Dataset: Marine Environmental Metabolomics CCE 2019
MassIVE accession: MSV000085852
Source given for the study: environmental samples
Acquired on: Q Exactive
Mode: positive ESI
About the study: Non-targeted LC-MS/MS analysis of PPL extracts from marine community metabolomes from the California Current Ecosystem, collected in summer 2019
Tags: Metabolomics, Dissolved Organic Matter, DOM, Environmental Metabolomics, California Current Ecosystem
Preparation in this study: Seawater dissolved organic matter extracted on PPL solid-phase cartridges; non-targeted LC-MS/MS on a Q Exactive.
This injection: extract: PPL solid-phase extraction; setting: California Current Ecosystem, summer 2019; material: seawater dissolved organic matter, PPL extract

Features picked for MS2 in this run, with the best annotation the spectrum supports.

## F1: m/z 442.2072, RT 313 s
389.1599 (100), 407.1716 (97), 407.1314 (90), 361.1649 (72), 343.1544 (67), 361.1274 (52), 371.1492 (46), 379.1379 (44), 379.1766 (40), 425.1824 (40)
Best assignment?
Ion C21H32NO9+, likely [M+NH4]+ of C21H28O9; structure open. Estimated probability 0.97.
Peak assignments: 425.1824: C21H29O9+ loss of NH3 | 407.1716: C21H27O8+ loss of H2O + NH3 | 389.1599: C21H25O7+ loss of 2 H2O + NH3 | 379.1766: C20H27O7+ loss of CH5NO2 | 371.1492: C21H23O6+ loss of H9NO3 | 361.1649: C20H25O6+ loss of CH7NO3 | 343.1544: C20H23O5+ loss of CH9NO4

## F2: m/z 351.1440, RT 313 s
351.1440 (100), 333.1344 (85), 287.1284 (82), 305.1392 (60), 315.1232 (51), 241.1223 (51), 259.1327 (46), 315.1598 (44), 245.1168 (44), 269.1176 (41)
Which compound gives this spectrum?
Composition C18H23O7+; not identified further. Estimated probability 1.00.
Peak assignments: 351.1440: precursor | 333.1344: C18H21O6+ loss of H2O | 315.1232: C18H19O5+ loss of 2 H2O | 305.1392: C17H21O5+ loss of CH2O2 | 287.1284: C17H19O4+ loss of CH2O2 + H2O | 269.1176: C17H17O3+ loss of CH6O4 | 241.1223: C16H17O2+

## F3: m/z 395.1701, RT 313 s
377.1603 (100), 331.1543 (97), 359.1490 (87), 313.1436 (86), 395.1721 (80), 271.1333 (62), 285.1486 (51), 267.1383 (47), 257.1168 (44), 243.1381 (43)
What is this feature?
Composition C20H27O8+; not identified further. Class: Prenol lipids. Estimated probability 1.00.
Peak assignments: 395.1721: precursor | 377.1603: C20H25O7+ loss of H2O | 359.1490: C20H23O6+ loss of 2 H2O | 331.1543: C19H23O5+ loss of CH2O2 + H2O | 313.1436: C19H21O4+ loss of CH6O4 | 285.1486: C18H21O3+ | 271.1333: C17H19O3+ | 267.1383: C18H19O2+ | 243.1381: C16H19O2+

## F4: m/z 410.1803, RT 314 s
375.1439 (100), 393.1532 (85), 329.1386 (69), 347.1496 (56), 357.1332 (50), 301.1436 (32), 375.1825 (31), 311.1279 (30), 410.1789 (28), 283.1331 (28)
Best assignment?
Ion C20H28NO8+, likely [M+NH4]+ of C20H24O8; structure open. Estimated probability 0.97.
Peak assignments: 410.1789: precursor | 375.1439: C20H23O7+ loss of H2O + NH3 | 347.1496: C19H23O6+ loss of CH5NO2 | 329.1386: C19H21O5+ loss of CH7NO3 | 311.1279: C19H19O4+ loss of CH9NO4 | 301.1436: C18H21O4+ | 283.1331: C18H19O3+

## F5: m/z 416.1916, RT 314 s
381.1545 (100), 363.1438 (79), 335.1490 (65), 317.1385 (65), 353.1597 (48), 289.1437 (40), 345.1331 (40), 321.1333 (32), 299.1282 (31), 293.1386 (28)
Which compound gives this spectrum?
Ion C19H30NO9+, likely [M+NH4]+ of C19H26O9; structure open. Estimated probability 0.90.
Peak assignments: 381.1545: C19H25O8+ loss of H2O + NH3 | 353.1597: C18H25O7+ loss of CH5NO2 | 335.1490: C18H23O6+ loss of CH7NO3 | 321.1333: C17H21O6+ loss of C2H9NO3 | 317.1385: C18H21O5+ loss of CH9NO4 | 299.1282: C18H19O4+ | 293.1386: C16H21O5+ | 289.1437: C17H21O4+

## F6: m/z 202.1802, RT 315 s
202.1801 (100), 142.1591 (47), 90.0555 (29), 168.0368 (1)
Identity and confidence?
Ion C11H24NO2+, likely [M+H]+ of C11H23NO2; structure open. Class: Carboxylic acids and derivatives. Estimated probability 0.92.
Peak assignments: 202.1801: precursor | 142.1591: C9H20N+ loss of C2H4O2 | 90.0555: C3H8NO2+

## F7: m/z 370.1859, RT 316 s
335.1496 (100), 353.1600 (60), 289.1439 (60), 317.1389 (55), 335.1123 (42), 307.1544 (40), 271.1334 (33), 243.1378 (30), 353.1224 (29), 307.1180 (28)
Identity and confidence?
Ion C18H28NO7+, likely [M+NH4]+ of C18H24O7; structure open. Estimated probability 0.99.
Peak assignments: 353.1600: C18H25O7+ loss of NH3 | 335.1496: C18H23O6+ loss of H2O + NH3 | 317.1389: C18H21O5+ loss of 2 H2O + NH3 | 307.1544: C17H23O5+ loss of CH5NO2 | 307.1180: C16H19O6+ loss of C2H9NO | 289.1439: C17H21O4+ loss of CH7NO3 | 271.1334: C17H19O3+ loss of CH9NO4 | 243.1378: C16H19O2+

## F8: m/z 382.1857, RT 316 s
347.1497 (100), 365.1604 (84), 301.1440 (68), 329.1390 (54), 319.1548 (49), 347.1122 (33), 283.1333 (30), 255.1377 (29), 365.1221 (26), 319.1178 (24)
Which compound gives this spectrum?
Ion C19H28NO7+, likely [M+NH4]+ of C19H24O7; structure open. Estimated probability 0.97.
Peak assignments: 365.1604: C19H25O7+ loss of NH3 | 347.1497: C19H23O6+ loss of H2O + NH3 | 329.1390: C19H21O5+ loss of 2 H2O + NH3 | 319.1548: C18H23O5+ loss of CH5NO2 | 319.1178: C17H19O6+ loss of C2H9NO | 301.1440: C18H21O4+ loss of CH7NO3 | 283.1333: C18H19O3+ loss of CH9NO4

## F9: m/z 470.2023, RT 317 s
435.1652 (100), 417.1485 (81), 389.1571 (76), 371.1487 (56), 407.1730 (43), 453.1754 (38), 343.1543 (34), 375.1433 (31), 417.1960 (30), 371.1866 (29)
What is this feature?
Ion C22H32NO10+, likely [M+NH4]+ of C22H28O10; structure open. Estimated probability 0.94.
Peak assignments: 435.1652: C22H27O9+ loss of H2O + NH3 | 343.1543: C20H23O5+

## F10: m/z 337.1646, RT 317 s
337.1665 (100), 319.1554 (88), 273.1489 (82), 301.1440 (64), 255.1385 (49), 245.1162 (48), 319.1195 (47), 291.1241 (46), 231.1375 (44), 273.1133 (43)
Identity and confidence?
Composition C18H25O6+; not identified further. Estimated probability 1.00.
Peak assignments: 337.1665: precursor | 319.1554: C18H23O5+ loss of H2O | 301.1440: C18H21O4+ loss of 2 H2O | 291.1241: C16H19O5+ loss of C2H6O | 273.1489: C17H21O3+ loss of CH2O2 + H2O | 273.1133: C16H17O4+ loss of C2H8O2 | 255.1385: C17H19O2+ loss of CH6O4

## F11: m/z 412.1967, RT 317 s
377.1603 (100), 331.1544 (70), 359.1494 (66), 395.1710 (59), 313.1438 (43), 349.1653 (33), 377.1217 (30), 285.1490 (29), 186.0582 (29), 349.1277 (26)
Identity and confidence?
Ion C20H30NO8+, likely [M+NH4]+ of C20H26O8; structure open. Estimated probability 0.95.
Peak assignments: 395.1710: C20H27O8+ loss of NH3 | 377.1603: C20H25O7+ loss of H2O + NH3 | 359.1494: C20H23O6+ loss of 2 H2O + NH3 | 349.1653: C19H25O6+ loss of CH5NO2 | 331.1544: C19H23O5+ loss of CH7NO3 | 313.1438: C19H21O4+ loss of CH9NO4 | 285.1490: C18H21O3+

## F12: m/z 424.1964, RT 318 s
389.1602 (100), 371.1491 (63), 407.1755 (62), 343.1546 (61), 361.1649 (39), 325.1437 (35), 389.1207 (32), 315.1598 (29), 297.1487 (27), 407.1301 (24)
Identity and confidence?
Ion C21H30NO8+, likely [M+NH4]+ of C21H26O8; structure open. Estimated probability 0.94.
Peak assignments: 389.1602: C21H25O7+ loss of H2O + NH3 | 371.1491: C21H23O6+ loss of 2 H2O + NH3 | 361.1649: C20H25O6+ loss of CH5NO2 | 343.1546: C20H23O5+ loss of CH7NO3 | 325.1437: C20H21O4+ loss of CH9NO4 | 315.1598: C19H23O4+ | 297.1487: C19H21O3+
